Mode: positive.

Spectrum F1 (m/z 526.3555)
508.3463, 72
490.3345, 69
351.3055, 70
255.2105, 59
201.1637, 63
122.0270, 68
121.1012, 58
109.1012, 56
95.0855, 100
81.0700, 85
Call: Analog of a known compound (CC(CCCNC(CS)C(=O)O)C1CCC2C3C(O)CC4CC(O)CCC4(C)C3CC(O)C12C); mass difference +28.0313, +C2H4. That gives C29H51NO5S ([M+H]+). Treat the relationship as a lead only. It comes off at 297 s.
Assigned peaks: 81.0700 C6H9+ | 95.0855 C7H11+ | 109.1012 C8H13+ | 121.1012 C9H13+ | 201.1637 C15H21+ | 255.2105 C19H27+ | 351.3055 C26H39+ (C3H13NO5S lost) | 490.3345 C29H48NO3S+ (2 H2O lost) | 508.3463 C29H50NO4S+ (H2O lost)

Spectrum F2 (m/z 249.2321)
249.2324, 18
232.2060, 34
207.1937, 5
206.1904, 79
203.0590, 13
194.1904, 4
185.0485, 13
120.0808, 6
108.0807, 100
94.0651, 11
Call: Ion formula C16H29N2+; adduct and structure open. Estimated probability 0.99. It comes off at 308 s.
Assigned peaks: 94.0651 C6H8N+ (C10H21N lost) | 108.0807 C7H10N+ (C9H19N lost) | 120.0808 C8H10N+ (C8H19N lost) | 194.1904 C13H24N+ (C3H5N lost) | 206.1904 C14H24N+ (C2H5N lost) | 232.2060 C16H26N+ (NH3 lost) | 249.2324 C16H29N2+ (precursor)

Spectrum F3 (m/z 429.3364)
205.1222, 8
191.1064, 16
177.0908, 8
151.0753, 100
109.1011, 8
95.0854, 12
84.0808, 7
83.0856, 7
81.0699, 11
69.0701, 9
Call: Ion formula C28H45O3+; adduct and structure open. Class: Prenol lipids. Estimated probability 0.99. It comes off at 342 s.
Candidates, with the chance of each: 13'-Carboxy-gamma-tocopherol, Cc1c(O)cc2c(c1C)OC(C)(CCCC(C)CCCC(C)CCCC(C)C(=O)O)CC2 as [M+H-H2O]+: 0.14 | CC(C)=CCCC(C)=CCCC(C)=CCCC(C)(O)CCc1cc(O)c(C)c(C)c1O as [M+H]+: 0.05 | CC(C)=CCCC(C)=CCCC(C)=CCCC(C)(O)CCc1c(C)c(O)cc(C)c1O as [M+H]+: 0.04 | none of these: 0.77
Assigned peaks: 69.0701 C5H9+ | 81.0699 C6H9+ | 83.0856 C6H11+ | 95.0854 C7H11+ | 109.1011 C8H13+ | 151.0753 C9H11O2+ | 177.0908 C11H13O2+ | 191.1064 C12H15O2+ | 205.1222 C13H17O2+

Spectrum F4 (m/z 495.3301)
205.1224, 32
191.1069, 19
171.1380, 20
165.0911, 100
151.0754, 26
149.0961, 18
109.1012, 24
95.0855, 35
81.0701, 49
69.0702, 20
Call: Ion formula C28H47O7+; adduct and structure open. Estimated probability 0.93. It comes off at 321 s.
Assigned peaks: 69.0702 C5H9+ | 81.0701 C6H9+ | 95.0855 C7H11+ | 109.1012 C8H13+ | 149.0961 C10H13O+ | 151.0754 C9H11O2+ | 165.0911 C10H13O2+ | 171.1380 C10H19O2+ | 191.1069 C12H15O2+ | 205.1224 C13H17O2+

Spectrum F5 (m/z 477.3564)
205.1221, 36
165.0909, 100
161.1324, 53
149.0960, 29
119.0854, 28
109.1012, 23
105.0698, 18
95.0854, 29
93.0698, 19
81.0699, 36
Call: Ion formula C29H49O5+; adduct and structure open. Estimated probability 0.99. It comes off at 341 s.
Assigned peaks: 81.0699 C6H9+ | 93.0698 C7H9+ | 95.0854 C7H11+ | 105.0698 C8H9+ | 109.1012 C8H13+ | 119.0854 C9H11+ | 149.0960 C10H13O+ | 161.1324 C12H17+ | 165.0909 C10H13O2+ | 205.1221 C13H17O2+

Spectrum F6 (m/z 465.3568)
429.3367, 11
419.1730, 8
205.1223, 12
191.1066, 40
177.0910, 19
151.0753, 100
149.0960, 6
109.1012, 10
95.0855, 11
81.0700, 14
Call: Ion formula C28H49O5+; adduct and structure open. Estimated probability 0.99. It comes off at 334 s.
Assigned peaks: 81.0700 C6H9+ | 95.0855 C7H11+ | 109.1012 C8H13+ | 149.0960 C10H13O+ | 151.0753 C9H11O2+ | 177.0910 C11H13O2+ | 191.1066 C12H15O2+ | 205.1223 C13H17O2+ | 429.3367 C28H45O3+ (2 H2O lost)

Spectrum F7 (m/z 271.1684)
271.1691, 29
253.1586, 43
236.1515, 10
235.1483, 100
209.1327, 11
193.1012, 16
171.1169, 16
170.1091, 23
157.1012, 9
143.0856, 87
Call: Ion formula C18H23O2+; adduct and structure open. Estimated probability 0.99. It comes off at 274 s.
Assigned peaks: 143.0856 C11H11+ (C7H12O2 lost) | 157.1012 C12H13+ (C6H10O2 lost) | 170.1091 C13H14+• | 171.1169 C13H15+ (C5H8O2 lost) | 193.1012 C15H13+ (C3H10O2 lost) | 209.1327 C16H17+ (C2H6O2 lost) | 235.1483 C18H19+ (2 H2O lost) | 253.1586 C18H21O+ (H2O lost) | 271.1691 C18H23O2+ (precursor)

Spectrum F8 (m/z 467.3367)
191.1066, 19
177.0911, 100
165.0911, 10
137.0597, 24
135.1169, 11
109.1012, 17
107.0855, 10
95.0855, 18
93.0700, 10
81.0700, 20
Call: Ion formula C27H47O6+; adduct and structure open. This ion alone may not settle the call. Estimated probability 0.93. It comes off at 279 s.
Assigned peaks: 81.0700 C6H9+ | 93.0700 C7H9+ | 95.0855 C7H11+ | 107.0855 C8H11+ | 109.1012 C8H13+ | 135.1169 C10H15+ | 137.0597 C8H9O2+ | 165.0911 C10H13O2+ | 177.0911 C11H13O2+ | 191.1066 C12H15O2+

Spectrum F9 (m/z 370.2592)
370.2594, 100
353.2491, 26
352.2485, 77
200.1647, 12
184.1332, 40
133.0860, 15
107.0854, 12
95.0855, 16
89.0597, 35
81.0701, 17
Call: Ion formula C20H36NO5+; adduct and structure open. Estimated probability 0.99. It comes off at 270 s.
Assigned peaks: 81.0701 C6H9+ | 95.0855 C7H11+ | 107.0854 C8H11+ | 184.1332 C10H18NO2+ (C10H18O3 lost) | 200.1647 C11H22NO2+ (C9H14O3 lost) | 352.2485 C20H34NO4+ (H2O lost) | 370.2594 C20H36NO5+ (precursor)

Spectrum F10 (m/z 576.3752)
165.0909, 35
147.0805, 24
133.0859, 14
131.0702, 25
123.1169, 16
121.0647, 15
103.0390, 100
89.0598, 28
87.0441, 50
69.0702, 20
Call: C29H54NO10+; most likely C29H50O10 as [M+NH4]+. No structure assigned. Estimated probability 0.93. It comes off at 317 s.
Assigned peaks: 69.0702 C5H9+ | 87.0441 C4H7O2+ | 89.0598 C4H9O2+ | 103.0390 C4H7O3+ | 121.0647 C8H9O+ | 123.1169 C9H15+ | 131.0702 C6H11O3+ | 147.0805 C10H11O+ | 165.0909 C10H13O2+

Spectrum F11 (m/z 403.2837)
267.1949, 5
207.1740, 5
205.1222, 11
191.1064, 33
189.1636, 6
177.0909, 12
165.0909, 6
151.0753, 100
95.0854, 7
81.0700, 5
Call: Ion formula C25H39O4+; adduct and structure open. Class: Prenol lipids. Estimated probability 0.99. It comes off at 342 s.
Assigned peaks: 81.0700 C6H9+ | 95.0854 C7H11+ | 151.0753 C9H11O2+ | 165.0909 C10H13O2+ | 177.0909 C11H13O2+ | 189.1636 C14H21+ | 191.1064 C12H15O2+ | 205.1222 C13H17O2+ (C12H22O2 lost) | 207.1740 C14H23O+ (C11H16O3 lost) | 267.1949 C16H27O3+ (C9H12O lost)

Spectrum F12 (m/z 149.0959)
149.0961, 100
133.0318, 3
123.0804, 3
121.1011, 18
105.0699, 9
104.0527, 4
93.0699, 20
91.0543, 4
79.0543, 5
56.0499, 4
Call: Ion formula C10H13O+; adduct and structure open. Estimated probability 1.00. It comes off at 285 s.
Candidates for C10H12O [M+H]+, with the chance of each: Mesitaldehyde, Cc1cc(C)c(C=O)c(C)c1: 0.09 | Cuminaldehyde, CC(C)c1ccc(C=O)cc1: 0.03 | 2,4,5-trimethylbenzaldehyde, Cc1cc(C)c(C=O)cc1C: 0.03 | none of these: 0.85
Assigned peaks: 79.0543 C6H7+ (C4H6O lost) | 91.0543 C7H7+ (C3H6O lost) | 93.0699 C7H9+ (C3H4O lost) | 105.0699 C8H9+ (C2H4O lost) | 121.1011 C9H13+ (CO lost) | 123.0804 C8H11O+ (C2H2 lost) | 149.0961 C10H13O+ (precursor)

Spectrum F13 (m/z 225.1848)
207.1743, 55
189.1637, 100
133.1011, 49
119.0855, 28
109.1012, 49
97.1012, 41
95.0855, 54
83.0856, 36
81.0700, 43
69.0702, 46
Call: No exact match. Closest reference: 12-Hydroxy lauric acid, O=C(O)CCCCCCCCCCCO ([M+H-H2O]+ 199.1693), shifted by +26.0157 (+C2H2). Ion formula C14H25O2+. Likely change: C2H2 more (two carbons and a double bond). Treat the relationship as a lead only. It comes off at 316 s.
Assigned peaks: 69.0702 C5H9+ (C9H16O2 lost) | 81.0700 C6H9+ (C8H16O2 lost) | 83.0856 C6H11+ (C8H14O2 lost) | 95.0855 C7H11+ (C7H14O2 lost) | 97.1012 C7H13+ (C7H12O2 lost) | 109.1012 C8H13+ (C6H12O2 lost) | 119.0855 C9H11+ (C5H14O2 lost) | 189.1637 C14H21+ (2 H2O lost) | 207.1743 C14H23O+ (H2O lost)

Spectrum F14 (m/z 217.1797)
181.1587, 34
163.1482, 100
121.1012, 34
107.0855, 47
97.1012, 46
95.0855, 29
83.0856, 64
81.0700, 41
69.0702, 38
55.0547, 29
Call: C12H25O3+; most likely C12H24O3 as [M+H]+. No structure assigned. Estimated probability 0.99. It comes off at 309 s.
Assigned peaks: 55.0547 C4H7+ (C8H18O3 lost) | 69.0702 C5H9+ (C7H16O3 lost) | 81.0700 C6H9+ (C6H16O3 lost) | 83.0856 C6H11+ (C6H14O3 lost) | 95.0855 C7H11+ (C5H14O3 lost) | 97.1012 C7H13+ (C5H12O3 lost) | 107.0855 C8H11+ (C4H14O3 lost) | 121.1012 C9H13+ (C3H12O3 lost) | 163.1482 C12H19+ (3 H2O lost) | 181.1587 C12H21O+ (2 H2O lost)

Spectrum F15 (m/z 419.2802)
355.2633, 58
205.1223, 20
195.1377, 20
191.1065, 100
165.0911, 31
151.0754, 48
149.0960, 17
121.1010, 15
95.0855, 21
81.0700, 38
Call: Ion formula C25H39O5+; adduct and structure open. Estimated probability 0.99. It comes off at 293 s.
Assigned peaks: 81.0700 C6H9+ | 95.0855 C7H11+ | 121.1010 C9H13+ | 149.0960 C10H13O+ | 151.0754 C9H11O2+ | 165.0911 C10H13O2+ | 191.1065 C12H15O2+ | 195.1377 C12H19O2+ | 205.1223 C13H17O2+ | 355.2633 C24H35O2+ (CH2O2 + H2O lost)

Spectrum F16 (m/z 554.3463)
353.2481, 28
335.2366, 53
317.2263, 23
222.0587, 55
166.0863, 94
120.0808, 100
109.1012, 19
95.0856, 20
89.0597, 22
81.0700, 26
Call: C33H48NO6+; most likely C33H47NO6 as [M+H]+. No structure assigned. Class: Steroids and steroid derivatives. Estimated probability 0.92. It comes off at 288 s.
Candidates for C33H47NO6 [M+H]+, with the chance of each: CC(CCC(=O)NC(Cc1ccccc1)C(=O)O)C1CCC2C3C(=O)CC4CC(O)CCC4(C)C3CC(O)C12C (in silico): 0.13 | none of these: 0.87
Assigned peaks: 81.0700 C6H9+ | 95.0856 C7H11+ | 109.1012 C8H13+ | 120.0808 C8H10N+ | 166.0863 C9H12NO2+ | 317.2263 C24H29+ | 335.2366 C24H31O+ | 353.2481 C24H33O2+

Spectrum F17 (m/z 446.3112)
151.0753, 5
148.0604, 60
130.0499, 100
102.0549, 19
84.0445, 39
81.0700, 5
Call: C23H44NO7+; most likely C23H43NO7 as [M+H]+. No structure assigned. Class: Carboxylic acids and derivatives. Estimated probability 0.98. It comes off at 309 s.
Candidates for C23H43NO7 [M+H]+, with the chance of each: CCCCCCCCC(O)C(O)CCCCCCCC(=O)NC(CCC(=O)O)C(=O)O (in silico): 0.06 | O=C(O)CCC(NC(=O)CC(O)CCCCCCCCCCCCCCCO)C(=O)O (in silico): 0.05 | CCCCCC(OC(=O)CCC(N)C(=O)O)C(O)CCCCCCCCCCC(=O)O: 0.05 | none of these: 0.84
Assigned peaks: 81.0700 C6H9+ | 84.0445 C4H6NO+ | 102.0549 C4H8NO2+ | 130.0499 C5H8NO3+ | 148.0604 C5H10NO4+ | 151.0753 C9H11O2+

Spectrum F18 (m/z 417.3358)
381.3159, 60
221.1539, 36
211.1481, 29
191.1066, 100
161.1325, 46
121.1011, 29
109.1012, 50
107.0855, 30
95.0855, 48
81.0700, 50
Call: Level 3: related to the [M+H-H2O]+ ion of cholestan-6-oxo-3,5-diol (LMST01010126), CC(C)CCCC(C)C1CCC2C3CC(=O)C4(O)CC(O)CCC4(C)C3CCC12C, with +O (+15.9949 Da). Ion formula C27H45O3+. The scaffold is a hypothesis. It comes off at 318 s.
Assigned peaks: 81.0700 C6H9+ | 95.0855 C7H11+ | 107.0855 C8H11+ | 109.1012 C8H13+ | 121.1011 C9H13+ | 161.1325 C12H17+ | 191.1066 C12H15O2+ | 211.1481 C16H19+ | 381.3159 C27H41O+ (2 H2O lost)

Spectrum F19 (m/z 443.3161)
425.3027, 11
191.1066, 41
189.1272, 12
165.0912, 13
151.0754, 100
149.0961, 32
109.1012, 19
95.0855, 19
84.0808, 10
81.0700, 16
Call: Level 4: C28H43O4+. It comes off at 315 s.
Assigned peaks: 81.0700 C6H9+ | 95.0855 C7H11+ | 109.1012 C8H13+ | 149.0961 C10H13O+ | 151.0754 C9H11O2+ | 165.0912 C10H13O2+ | 189.1272 C13H17O+ | 191.1066 C12H15O2+ | 425.3027 C28H41O3+ (H2O lost)

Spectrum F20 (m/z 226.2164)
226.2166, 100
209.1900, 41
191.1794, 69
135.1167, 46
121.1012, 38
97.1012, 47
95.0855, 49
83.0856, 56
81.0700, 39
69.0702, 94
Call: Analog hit: FA 18:1 amide | [M+H]+ | delta -56.0626 | -C4H8. So [M+H]+ of C14H27NO. Suggests C4H8 fewer (shorter chain). The link is tentative. It comes off at 306 s.
Assigned peaks: 69.0702 C5H9+ (C9H19NO lost) | 81.0700 C6H9+ (C8H19NO lost) | 83.0856 C6H11+ (C8H17NO lost) | 95.0855 C7H11+ (C7H17NO lost) | 97.1012 C7H13+ (C7H15NO lost) | 121.1012 C9H13+ (C5H15NO lost) | 191.1794 C14H23+ (H2O + NH3 lost) | 209.1900 C14H25O+ (NH3 lost) | 226.2166 C14H28NO+ (precursor)

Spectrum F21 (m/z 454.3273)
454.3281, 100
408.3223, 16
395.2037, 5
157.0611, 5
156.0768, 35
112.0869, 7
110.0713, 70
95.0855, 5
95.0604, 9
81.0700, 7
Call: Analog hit: a known compound | CCCCCCCCCCCCCCCCCC(=O)NC(Cc1c[nH]cn1)C(=O)O | [M+H]+ | delta +31.9898 | +O2. That gives C24H43N3O5 ([M+H]+). Reads as two more oxygens. The scaffold is a hypothesis. It comes off at 289 s.
Assigned peaks: 81.0700 C6H9+ | 95.0604 C5H7N2+ | 95.0855 C7H11+ | 110.0713 C5H8N3+ | 156.0768 C6H10N3O2+ | 408.3223 C23H42N3O3+ (CH2O2 lost) | 454.3281 C24H44N3O5+ (precursor)

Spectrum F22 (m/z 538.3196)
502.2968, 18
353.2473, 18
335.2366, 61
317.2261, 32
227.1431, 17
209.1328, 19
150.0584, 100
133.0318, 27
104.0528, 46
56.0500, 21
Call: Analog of Met-bMCA (CSCCC(NC(=O)CCC(C)C1CCC2C3C(O)C(O)C4CC(O)CCC4(C)C3CCC12C)C(=O)O); mass difference -2.0157, -H2. Formula C29H47NO6S, [M+H]+. The formula is firmer than the structure. It comes off at 280 s.
Assigned peaks: 104.0528 C4H10NS+ | 133.0318 C5H9O2S+ | 150.0584 C5H12NO2S+ | 209.1328 C16H17+ | 227.1431 C16H19O+ | 353.2473 C24H33O2+ (C5H15NO4S lost) | 502.2968 C29H44NO4S+ (2 H2O lost)

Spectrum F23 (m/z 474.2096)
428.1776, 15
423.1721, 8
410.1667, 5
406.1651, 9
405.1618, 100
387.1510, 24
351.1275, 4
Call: Not annotated. It comes off at 323 s.

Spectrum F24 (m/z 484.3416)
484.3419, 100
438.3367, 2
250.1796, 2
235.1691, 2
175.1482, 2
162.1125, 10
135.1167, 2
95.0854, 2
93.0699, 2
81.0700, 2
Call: Ion formula C30H46NO4+; adduct and structure open. Estimated probability 0.99. It comes off at 324 s.
Assigned peaks: 81.0700 C6H9+ | 93.0699 C7H9+ | 95.0854 C7H11+ | 135.1167 C10H15+ | 162.1125 C7H16NO3+ | 175.1482 C13H19+ | 235.1691 C15H23O2+ | 250.1796 C15H24NO2+ | 438.3367 C29H44NO2+ (CH2O2 lost) | 484.3419 C30H46NO4+ (precursor)

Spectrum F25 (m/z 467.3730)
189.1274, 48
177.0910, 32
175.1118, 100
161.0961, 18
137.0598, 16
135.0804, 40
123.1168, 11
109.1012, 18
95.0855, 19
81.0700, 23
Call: Precursor ion composition C28H51O5+; no structure assigned. It comes off at 298 s.
Assigned peaks: 81.0700 C6H9+ | 95.0855 C7H11+ | 109.1012 C8H13+ | 123.1168 C9H15+ | 135.0804 C9H11O+ | 137.0598 C8H9O2+ | 161.0961 C11H13O+ | 175.1118 C12H15O+ | 177.0910 C11H13O2+ | 189.1274 C13H17O+

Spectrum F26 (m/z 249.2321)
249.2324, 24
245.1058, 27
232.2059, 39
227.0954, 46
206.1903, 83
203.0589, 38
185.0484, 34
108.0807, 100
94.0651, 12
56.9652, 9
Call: Ion formula C16H29N2+; adduct and structure open. Estimated probability 0.99. It comes off at 339 s.
Assigned peaks: 94.0651 C6H8N+ (C10H21N lost) | 108.0807 C7H10N+ (C9H19N lost) | 206.1903 C14H24N+ (C2H5N lost) | 232.2059 C16H26N+ (NH3 lost) | 249.2324 C16H29N2+ (precursor)

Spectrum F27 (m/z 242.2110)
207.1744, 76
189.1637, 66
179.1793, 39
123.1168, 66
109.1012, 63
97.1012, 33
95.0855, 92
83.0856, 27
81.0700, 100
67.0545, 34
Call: Ion formula C14H28NO2+; adduct and structure open. Estimated probability 1.00. It comes off at 318 s.
Assigned peaks: 67.0545 C5H7+ (C9H21NO2 lost) | 81.0700 C6H9+ (C8H19NO2 lost) | 83.0856 C6H11+ (C8H17NO2 lost) | 95.0855 C7H11+ (C7H17NO2 lost) | 97.1012 C7H13+ (C7H15NO2 lost) | 109.1012 C8H13+ (C6H15NO2 lost) | 123.1168 C9H15+ (C5H13NO2 lost) | 179.1793 C13H23+ (CH5NO2 lost) | 189.1637 C14H21+ (2 H2O + NH3 lost) | 207.1744 C14H23O+ (H2O + NH3 lost)

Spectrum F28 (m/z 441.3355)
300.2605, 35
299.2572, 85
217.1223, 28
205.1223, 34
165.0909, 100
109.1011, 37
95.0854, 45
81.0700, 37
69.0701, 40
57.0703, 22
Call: Ion formula C29H45O3+; adduct and structure open. Estimated probability 0.99. It comes off at 340 s.
Assigned peaks: 57.0703 C4H9+ | 69.0701 C5H9+ | 81.0700 C6H9+ | 95.0854 C7H11+ | 109.1011 C8H13+ | 165.0909 C10H13O2+ | 205.1223 C13H17O2+ | 217.1223 C14H17O2+ | 299.2572 C18H35O3+ (C11H10 lost)

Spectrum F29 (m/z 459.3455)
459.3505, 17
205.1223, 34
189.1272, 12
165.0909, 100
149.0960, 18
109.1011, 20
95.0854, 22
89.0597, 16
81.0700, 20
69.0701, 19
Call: C29H47O4+; most likely C29H46O4 as [M+H]+. No structure assigned. Estimated probability 0.79. It comes off at 340 s.
Candidates for C29H46O4 [M+H]+, with the chance of each: CC(=CCCC(C)CCCC(C)CCCC1(C)CCc2c(C)c(O)c(C)c(C)c2O1)C(=O)O (in silico): 0.09 | Cc1c(C)c2c(c(C=O)c1O)CCC(C)(C(=O)CCC(C)CCCC(C)CCCC(C)C)O2: 0.07 | Cc1c(C)c2c(c(C)c1OCCCCC(=O)O)CCC(C)(C=CCC(C)CCCC(C)C)O2: 0.04 | none of these: 0.80
Assigned peaks: 69.0701 C5H9+ | 81.0700 C6H9+ | 95.0854 C7H11+ | 109.1011 C8H13+ | 149.0960 C10H13O+ | 165.0909 C10H13O2+ | 189.1272 C13H17O+ | 205.1223 C13H17O2+ | 459.3505 C29H47O4+ (precursor)

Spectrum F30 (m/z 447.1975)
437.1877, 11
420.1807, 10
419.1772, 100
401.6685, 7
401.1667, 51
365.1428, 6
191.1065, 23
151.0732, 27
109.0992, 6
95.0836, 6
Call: Not annotated. It comes off at 340 s.

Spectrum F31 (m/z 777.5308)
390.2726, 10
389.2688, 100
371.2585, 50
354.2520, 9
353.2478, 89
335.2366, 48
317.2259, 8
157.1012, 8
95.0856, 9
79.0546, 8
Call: Ion formula probably C48H73O8+. Estimated probability 0.89. It comes off at 329 s.
Assigned peaks: 79.0546 C6H7+ | 95.0856 C7H11+ | 157.1012 C12H13+ | 317.2259 C24H29+ | 335.2366 C24H31O+ | 353.2478 C24H33O2+ | 371.2585 C24H35O3+ | 389.2688 C24H37O4+

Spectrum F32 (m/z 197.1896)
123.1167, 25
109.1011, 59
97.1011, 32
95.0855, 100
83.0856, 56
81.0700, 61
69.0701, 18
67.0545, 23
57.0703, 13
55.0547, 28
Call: Ion formula C13H25O+; adduct and structure open. Estimated probability 0.92. It comes off at 344 s.
Assigned peaks: 55.0547 C4H7+ (C9H18O lost) | 57.0703 C4H9+ (C9H16O lost) | 67.0545 C5H7+ (C8H18O lost) | 69.0701 C5H9+ (C8H16O lost) | 81.0700 C6H9+ (C7H16O lost) | 83.0856 C6H11+ (C7H14O lost) | 95.0855 C7H11+ (C6H14O lost) | 97.1011 C7H13+ (C6H12O lost) | 109.1011 C8H13+ (C5H12O lost) | 123.1167 C9H15+ (C4H10O lost)

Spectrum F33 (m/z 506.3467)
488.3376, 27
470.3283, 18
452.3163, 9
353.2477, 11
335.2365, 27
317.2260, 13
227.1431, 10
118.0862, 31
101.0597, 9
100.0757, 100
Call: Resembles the [M+H]+ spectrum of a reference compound (CC(CCC(=O)NCCCCC(=O)O)C1CCC2C3C(O)CC4CC(O)CCC4(C)C3CC(O)C12C, m/z 508.3633); the precursor differs by -H2. So [M+H]+ of C29H47NO6. The formula is firmer than the structure. It comes off at 262 s.
Assigned peaks: 100.0757 C5H10NO+ | 101.0597 C5H9O2+ | 118.0862 C5H12NO2+ | 227.1431 C16H19O+

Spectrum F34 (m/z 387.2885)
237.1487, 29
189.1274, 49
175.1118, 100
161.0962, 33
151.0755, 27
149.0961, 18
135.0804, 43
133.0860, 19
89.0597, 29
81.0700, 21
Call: Ion formula C25H39O3+; adduct and structure open. Estimated probability 0.96. It comes off at 319 s.
Assigned peaks: 81.0700 C6H9+ | 135.0804 C9H11O+ | 149.0961 C10H13O+ | 151.0755 C9H11O2+ | 161.0962 C11H13O+ | 175.1118 C12H15O+ | 189.1274 C13H17O+ (C12H22O2 lost) | 237.1487 C14H21O3+ (C11H18 lost)

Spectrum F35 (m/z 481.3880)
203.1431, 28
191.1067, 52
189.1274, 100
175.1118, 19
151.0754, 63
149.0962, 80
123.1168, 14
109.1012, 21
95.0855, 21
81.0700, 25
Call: Ion formula probably C29H53O5+. Estimated probability 0.82. It comes off at 303 s.
Assigned peaks: 81.0700 C6H9+ | 95.0855 C7H11+ | 109.1012 C8H13+ | 123.1168 C9H15+ | 149.0962 C10H13O+ | 151.0754 C9H11O2+ | 175.1118 C12H15O+ | 189.1274 C13H17O+ | 191.1067 C12H15O2+ | 203.1431 C14H19O+

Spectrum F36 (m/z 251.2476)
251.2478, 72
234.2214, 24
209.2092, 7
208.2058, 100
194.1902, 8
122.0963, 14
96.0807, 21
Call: Ion formula C16H31N2+; adduct and structure open. Estimated probability 0.99. It comes off at 344 s.
Assigned peaks: 96.0807 C6H10N+ (C10H21N lost) | 122.0963 C8H12N+ (C8H19N lost) | 194.1902 C13H24N+ (C3H7N lost) | 208.2058 C14H26N+ (C2H5N lost) | 234.2214 C16H28N+ (NH3 lost) | 251.2478 C16H31N2+ (precursor)

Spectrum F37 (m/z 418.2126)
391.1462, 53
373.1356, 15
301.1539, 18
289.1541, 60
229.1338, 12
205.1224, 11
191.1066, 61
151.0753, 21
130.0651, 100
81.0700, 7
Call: C25H28N3O3+; most likely C25H27N3O3 as [M+H]+. No structure assigned. Estimated probability 0.93. It comes off at 311 s.
Assigned peaks: 81.0700 C6H9+ | 130.0651 C9H8N+ | 151.0753 C9H11O2+ | 191.1066 C12H15O2+ | 205.1224 C13H17O2+ | 229.1338 C14H17N2O+ (C11H11NO2 lost) | 289.1541 C16H21N2O3+ (C9H7N lost) | 301.1539 C17H21N2O3+ (C8H7N lost)

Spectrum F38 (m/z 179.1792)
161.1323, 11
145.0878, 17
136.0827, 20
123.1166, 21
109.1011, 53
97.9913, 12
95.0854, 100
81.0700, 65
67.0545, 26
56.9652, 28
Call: Ion formula C13H23+; adduct and structure open. Estimated probability 1.00. It comes off at 344 s.
Assigned peaks: 67.0545 C5H7+ (C8H16 lost) | 81.0700 C6H9+ (C7H14 lost) | 95.0854 C7H11+ (C6H12 lost) | 109.1011 C8H13+ (C5H10 lost) | 123.1166 C9H15+ (C4H8 lost)

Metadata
Organism: Homo sapiens
Instrument: Q Exactive
Study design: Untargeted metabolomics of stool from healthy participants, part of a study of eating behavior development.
Clinical group: healthy
Method: C18 RP-UHPLC, Q Exactive, positive mode
Extract: ethanol-water (9:1)
Material: stool
Dataset: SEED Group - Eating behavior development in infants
